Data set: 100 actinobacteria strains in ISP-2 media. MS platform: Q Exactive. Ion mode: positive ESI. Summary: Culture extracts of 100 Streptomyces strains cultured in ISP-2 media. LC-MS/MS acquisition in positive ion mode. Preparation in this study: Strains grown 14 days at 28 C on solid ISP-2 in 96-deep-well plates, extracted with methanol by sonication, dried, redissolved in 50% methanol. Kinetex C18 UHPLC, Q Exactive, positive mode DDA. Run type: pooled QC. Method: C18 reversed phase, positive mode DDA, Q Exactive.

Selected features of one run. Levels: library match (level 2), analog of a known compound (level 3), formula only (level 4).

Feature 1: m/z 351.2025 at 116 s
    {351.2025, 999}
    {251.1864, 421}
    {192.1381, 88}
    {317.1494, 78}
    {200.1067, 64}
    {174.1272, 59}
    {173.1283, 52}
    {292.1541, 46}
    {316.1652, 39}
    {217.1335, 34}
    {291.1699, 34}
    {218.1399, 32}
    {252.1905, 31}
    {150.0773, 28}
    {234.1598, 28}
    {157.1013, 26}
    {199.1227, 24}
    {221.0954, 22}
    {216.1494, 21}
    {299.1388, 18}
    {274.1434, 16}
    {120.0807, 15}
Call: C17H27N4O4+; most likely C17H26N4O4 as [M+H]+. No structure assigned.
Fragment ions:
  157.1013 = C12H13+
  173.1283 = C8H17N2O2+
  174.1272 = C12H16N+
  192.1381 = C12H18NO+
  199.1227 = C13H15N2+
  200.1067 = C13H14NO+
  216.1494 = C13H18N3+
  217.1335 = C13H17N2O+
  234.1598 = C13H20N3O+
  251.1864 = C13H23N4O+
  291.1699 = C16H23N2O3+
  292.1541 = C16H22NO4+
  316.1652 = C17H22N3O3+
  351.2025 = precursor
Possible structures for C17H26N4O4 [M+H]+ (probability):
  NC(N)=NCCCC(O)C(Cc1ccccc1)NC(=O)CCC(=O)O (in silico) (21%)
  not listed (79%)

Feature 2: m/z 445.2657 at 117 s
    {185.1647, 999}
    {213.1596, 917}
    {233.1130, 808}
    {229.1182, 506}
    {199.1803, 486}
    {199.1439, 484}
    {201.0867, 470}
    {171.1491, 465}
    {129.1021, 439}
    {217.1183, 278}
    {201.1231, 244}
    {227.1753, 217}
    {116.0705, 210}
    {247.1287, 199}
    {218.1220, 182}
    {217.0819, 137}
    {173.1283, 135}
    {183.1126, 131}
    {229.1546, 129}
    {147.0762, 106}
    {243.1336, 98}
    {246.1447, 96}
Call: C20H37N4O7+; most likely C20H36N4O7 as [M+H]+. No structure assigned.
Fragment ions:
  116.0705 = C5H10NO2+
  129.1021 = C6H13N2O+
  147.0762 = C5H11N2O3+
  171.1491 = C9H19N2O+
  173.1283 = C8H17N2O2+
  183.1126 = C9H15N2O2+
  185.1647 = C10H21N2O+
  199.1439 = C10H19N2O2+
  199.1803 = C11H23N2O+
  201.0867 = C8H13N2O4+
  201.1231 = C9H17N2O3+
  213.1596 = C11H21N2O2+
  217.0819 = C8H13N2O5+
  217.1183 = C9H17N2O4+
  227.1753 = C12H23N2O2+
  229.1182 = C10H17N2O4+
  229.1546 = C11H21N2O3+
  233.1130 = C9H17N2O5+
  243.1336 = C11H19N2O4+
  246.1447 = C10H20N3O4+
  247.1287 = C10H19N2O5+

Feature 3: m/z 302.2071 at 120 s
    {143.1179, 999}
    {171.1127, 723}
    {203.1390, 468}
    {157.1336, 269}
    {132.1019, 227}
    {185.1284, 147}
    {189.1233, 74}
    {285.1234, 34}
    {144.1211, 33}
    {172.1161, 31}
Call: C14H28N3O4+; most likely C14H27N3O4 as [M+H]+. No structure assigned. Likely class: Polypeptides.
Fragment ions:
  132.1019 = C6H14NO2+
  143.1179 = C7H15N2O+
  157.1336 = C8H17N2O+
  171.1127 = C8H15N2O2+
  185.1284 = C9H17N2O2+
  189.1233 = C8H17N2O3+
  203.1390 = C9H19N2O3+
Possible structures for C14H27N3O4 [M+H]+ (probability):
  Val-Ala-Ile, CCC(C)C(NC(=O)C(C)NC(=O)C(N)C(C)C)C(=O)O (12%)
  Val-Ala-Leu, CC(C)CC(NC(=O)C(C)NC(=O)C(N)C(C)C)C(=O)O (9%)
  not listed (79%)

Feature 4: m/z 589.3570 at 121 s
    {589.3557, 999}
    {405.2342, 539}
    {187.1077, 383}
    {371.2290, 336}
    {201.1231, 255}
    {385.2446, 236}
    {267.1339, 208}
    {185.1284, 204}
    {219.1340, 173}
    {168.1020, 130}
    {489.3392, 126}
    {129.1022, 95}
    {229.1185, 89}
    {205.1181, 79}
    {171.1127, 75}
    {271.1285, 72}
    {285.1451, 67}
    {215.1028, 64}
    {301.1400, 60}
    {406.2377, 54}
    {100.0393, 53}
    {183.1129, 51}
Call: C26H49N6O9+; most likely C26H48N6O9 as [M+H]+. No structure assigned.
Fragment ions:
  100.0393 = C4H6NO2+
  129.1022 = C6H13N2O+
  168.1020 = C9H14NO2+
  171.1127 = C8H15N2O2+
  183.1129 = C9H15N2O2+
  185.1284 = C9H17N2O2+
  187.1077 = C8H15N2O3+
  201.1231 = C9H17N2O3+
  205.1181 = C8H17N2O4+
  215.1028 = C9H15N2O4+
  219.1340 = C9H19N2O4+
  267.1339 = C13H19N2O4+
  271.1285 = C12H19N2O5+
  371.2290 = C17H31N4O5+
  385.2446 = C18H33N4O5+
  405.2342 = C17H33N4O7+
  489.3392 = C22H45N6O6+
  589.3557 = precursor

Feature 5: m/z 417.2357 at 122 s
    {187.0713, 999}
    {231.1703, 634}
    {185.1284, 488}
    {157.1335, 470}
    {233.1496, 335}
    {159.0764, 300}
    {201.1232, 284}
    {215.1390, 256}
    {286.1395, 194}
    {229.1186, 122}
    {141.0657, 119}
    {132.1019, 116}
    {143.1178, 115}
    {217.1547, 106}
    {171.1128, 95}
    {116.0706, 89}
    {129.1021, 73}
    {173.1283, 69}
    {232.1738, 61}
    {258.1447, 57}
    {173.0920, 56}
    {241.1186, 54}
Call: C18H33N4O7+; most likely C18H32N4O7 as [M+H]+. No structure assigned.
Fragment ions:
  116.0706 = C5H10NO2+
  129.1021 = C6H13N2O+
  132.1019 = C6H14NO2+
  141.0657 = C6H9N2O2+
  143.1178 = C7H15N2O+
  157.1335 = C8H17N2O+
  159.0764 = C6H11N2O3+
  171.1128 = C8H15N2O2+
  173.0920 = C7H13N2O3+
  173.1283 = C8H17N2O2+
  185.1284 = C9H17N2O2+
  187.0713 = C7H11N2O4+
  201.1232 = C9H17N2O3+
  215.1390 = C10H19N2O3+
  217.1547 = C10H21N2O3+
  229.1186 = C10H17N2O4+
  231.1703 = C11H23N2O3+
  233.1496 = C10H21N2O4+
  241.1186 = C11H17N2O4+
  258.1447 = C11H20N3O4+
  286.1395 = C12H20N3O5+

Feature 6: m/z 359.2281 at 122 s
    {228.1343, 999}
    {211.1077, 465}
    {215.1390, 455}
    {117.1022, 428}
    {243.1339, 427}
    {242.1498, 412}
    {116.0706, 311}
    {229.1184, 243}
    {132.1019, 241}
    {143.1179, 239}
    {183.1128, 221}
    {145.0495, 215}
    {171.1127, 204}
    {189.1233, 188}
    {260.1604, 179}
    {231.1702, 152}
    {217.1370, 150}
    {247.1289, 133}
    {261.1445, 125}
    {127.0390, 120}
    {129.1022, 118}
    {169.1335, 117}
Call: C16H31N4O5+; most likely C16H30N4O5 as [M+H]+. No structure assigned.
Fragment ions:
  116.0706 = C5H10NO2+
  117.1022 = C5H13N2O+
  127.0390 = C6H7O3+
  129.1022 = C6H13N2O+
  132.1019 = C6H14NO2+
  143.1179 = C7H15N2O+
  145.0495 = C6H9O4+
  169.1335 = C9H17N2O+
  171.1127 = C8H15N2O2+
  183.1128 = C9H15N2O2+
  189.1233 = C8H17N2O3+
  211.1077 = C10H15N2O3+
  215.1390 = C10H19N2O3+
  228.1343 = C10H18N3O3+
  229.1184 = C10H17N2O4+
  231.1702 = C11H23N2O3+
  242.1498 = C11H20N3O3+
  243.1339 = C11H19N2O4+
  247.1289 = C10H19N2O5+
  260.1604 = C11H22N3O4+
  261.1445 = C11H21N2O5+

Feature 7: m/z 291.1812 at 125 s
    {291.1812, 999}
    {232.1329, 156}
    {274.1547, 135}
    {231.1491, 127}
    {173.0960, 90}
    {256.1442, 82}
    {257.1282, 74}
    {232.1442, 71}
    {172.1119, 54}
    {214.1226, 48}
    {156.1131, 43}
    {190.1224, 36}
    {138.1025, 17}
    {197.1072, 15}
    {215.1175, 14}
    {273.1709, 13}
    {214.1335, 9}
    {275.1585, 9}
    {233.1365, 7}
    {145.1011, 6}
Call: C15H23N4O2+; most likely C15H22N4O2 as [M+H]+. No structure assigned.
Fragment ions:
  138.1025 = C7H12N3+
  156.1131 = C7H14N3O+
  172.1119 = C12H14N+
  173.0960 = C12H13O+
  190.1224 = C12H16NO+
  197.1072 = C13H13N2+
  214.1226 = C14H16NO+
  214.1335 = C13H16N3+
  215.1175 = C13H15N2O+
  231.1491 = C14H19N2O+
  232.1329 = C14H18NO2+
  232.1442 = C13H18N3O+
  256.1442 = C15H18N3O+
  273.1709 = C15H21N4O+
  274.1547 = C15H20N3O2+
  291.1812 = precursor

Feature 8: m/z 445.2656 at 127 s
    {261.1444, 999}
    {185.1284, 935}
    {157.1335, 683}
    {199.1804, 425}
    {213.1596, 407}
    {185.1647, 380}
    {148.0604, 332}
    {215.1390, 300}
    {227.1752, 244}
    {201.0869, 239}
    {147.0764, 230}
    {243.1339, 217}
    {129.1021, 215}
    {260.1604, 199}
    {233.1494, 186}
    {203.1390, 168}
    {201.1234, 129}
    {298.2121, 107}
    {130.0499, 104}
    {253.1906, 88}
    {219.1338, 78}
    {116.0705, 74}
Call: C20H37N4O7+; most likely C20H36N4O7 as [M+H]+. No structure assigned.
Fragment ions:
  116.0705 = C5H10NO2+
  129.1021 = C6H13N2O+
  130.0499 = C5H8NO3+
  147.0764 = C5H11N2O3+
  148.0604 = C5H10NO4+
  157.1335 = C8H17N2O+
  185.1284 = C9H17N2O2+
  185.1647 = C10H21N2O+
  199.1804 = C11H23N2O+
  201.0869 = C8H13N2O4+
  201.1234 = C9H17N2O3+
  203.1390 = C9H19N2O3+
  213.1596 = C11H21N2O2+
  215.1390 = C10H19N2O3+
  219.1338 = C9H19N2O4+
  227.1752 = C12H23N2O2+
  233.1494 = C10H21N2O4+
  243.1339 = C11H19N2O4+
  253.1906 = C14H25N2O2+
  260.1604 = C11H22N3O4+
  261.1444 = C11H21N2O5+
  298.2121 = C15H28N3O3+

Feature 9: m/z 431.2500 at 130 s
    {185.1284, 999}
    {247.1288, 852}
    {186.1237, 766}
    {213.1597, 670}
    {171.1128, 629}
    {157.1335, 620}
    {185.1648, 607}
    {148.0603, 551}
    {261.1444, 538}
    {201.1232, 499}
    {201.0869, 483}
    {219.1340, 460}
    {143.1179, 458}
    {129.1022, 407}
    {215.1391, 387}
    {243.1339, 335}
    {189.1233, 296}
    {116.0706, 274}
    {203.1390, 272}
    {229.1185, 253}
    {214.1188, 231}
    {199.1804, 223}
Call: C19H35N4O7+; most likely C19H34N4O7 as [M+H]+. No structure assigned.
Fragment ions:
  116.0706 = C5H10NO2+
  129.1022 = C6H13N2O+
  143.1179 = C7H15N2O+
  148.0603 = C5H10NO4+
  157.1335 = C8H17N2O+
  171.1128 = C8H15N2O2+
  185.1284 = C9H17N2O2+
  185.1648 = C10H21N2O+
  186.1237 = C8H16N3O2+
  189.1233 = C8H17N2O3+
  199.1804 = C11H23N2O+
  201.0869 = C8H13N2O4+
  201.1232 = C9H17N2O3+
  203.1390 = C9H19N2O3+
  213.1597 = C11H21N2O2+
  214.1188 = C9H16N3O3+
  215.1391 = C10H19N2O3+
  219.1340 = C9H19N2O4+
  229.1185 = C10H17N2O4+
  243.1339 = C11H19N2O4+
  247.1288 = C10H19N2O5+
  261.1444 = C11H21N2O5+

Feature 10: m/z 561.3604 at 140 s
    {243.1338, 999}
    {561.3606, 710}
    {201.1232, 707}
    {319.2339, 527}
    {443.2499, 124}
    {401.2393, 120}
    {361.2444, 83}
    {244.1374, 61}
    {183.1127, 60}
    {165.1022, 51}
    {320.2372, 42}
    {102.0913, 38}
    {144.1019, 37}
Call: Putatively deferoxamine (C25H48N6O8, [M+H]+): CC(=O)N(O)CCCCCNC(=O)CCC(=O)N(O)CCCCCNC(=O)CCC(=O)N(O)CCCCCN.
Fragment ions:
  102.0913 = C5H12NO+
  144.1019 = C7H14NO2+ (piece *CCCCCN(O)C(C)=O)
  165.1022 = C9H13N2O+
  183.1127 = C9H15N2O2+
  201.1232 = C9H17N2O3+
  243.1338 = C11H19N2O4+ (piece *C(=O)CCC(=O)NCCCCCN(O)C(C)=O)
  319.2339 = C14H31N4O4+ (piece *N(O)CCCCCNC(=O)CCC(=O)N(O)CCCCCN)
  361.2444 = C16H33N4O5+
  401.2393 = C18H33N4O6+
  443.2499 = C20H35N4O7+
  561.3606 = precursor

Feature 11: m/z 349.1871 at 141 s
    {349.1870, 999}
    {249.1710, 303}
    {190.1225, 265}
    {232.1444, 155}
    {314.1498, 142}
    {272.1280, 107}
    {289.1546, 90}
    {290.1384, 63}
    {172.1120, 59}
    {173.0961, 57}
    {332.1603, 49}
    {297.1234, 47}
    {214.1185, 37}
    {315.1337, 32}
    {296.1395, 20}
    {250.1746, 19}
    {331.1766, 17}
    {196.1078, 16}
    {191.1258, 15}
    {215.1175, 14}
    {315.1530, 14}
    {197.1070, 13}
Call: C17H25N4O4+; most likely C17H24N4O4 as [M+H]+. No structure assigned.
Fragment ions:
  172.1120 = C12H14N+
  173.0961 = C12H13O+
  190.1225 = C12H16NO+
  196.1078 = C9H14N3O2+
  197.1070 = C13H13N2+
  214.1185 = C9H16N3O3+
  215.1175 = C13H15N2O+
  232.1444 = C13H18N3O+
  249.1710 = C13H21N4O+
  272.1280 = C16H18NO3+
  289.1546 = C16H21N2O3+
  290.1384 = C16H20NO4+
  296.1395 = C17H18N3O2+
  314.1498 = C17H20N3O3+
  331.1766 = C17H23N4O3+
  332.1603 = C17H22N3O4+
  349.1870 = precursor

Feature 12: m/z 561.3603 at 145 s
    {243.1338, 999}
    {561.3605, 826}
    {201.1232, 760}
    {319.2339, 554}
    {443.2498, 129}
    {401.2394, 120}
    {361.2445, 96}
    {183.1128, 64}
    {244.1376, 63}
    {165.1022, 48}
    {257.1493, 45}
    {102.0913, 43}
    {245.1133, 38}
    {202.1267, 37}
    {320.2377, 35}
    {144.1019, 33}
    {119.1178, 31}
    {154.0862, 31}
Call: C25H48N6O8, seen as [M+H]+. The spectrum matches deferoxamine, CC(=O)N(O)CCCCCNC(=O)CCC(=O)N(O)CCCCCNC(=O)CCC(=O)N(O)CCCCCN (MSI level 2).
Fragment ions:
  102.0913 = C5H12NO+
  119.1178 = C5H15N2O+ (piece *N(O)CCCCCN)
  144.1019 = C7H14NO2+ (piece *CCCCCN(O)C(C)=O)
  154.0862 = C8H12NO2+
  165.1022 = C9H13N2O+
  183.1128 = C9H15N2O2+
  201.1232 = C9H17N2O3+
  243.1338 = C11H19N2O4+ (piece *C(=O)CCC(=O)NCCCCCN(O)C(C)=O)
  319.2339 = C14H31N4O4+ (piece *N(O)CCCCCNC(=O)CCC(=O)N(O)CCCCCN)
  361.2445 = C16H33N4O5+
  401.2394 = C18H33N4O6+
  443.2498 = C20H35N4O7+
  561.3605 = precursor
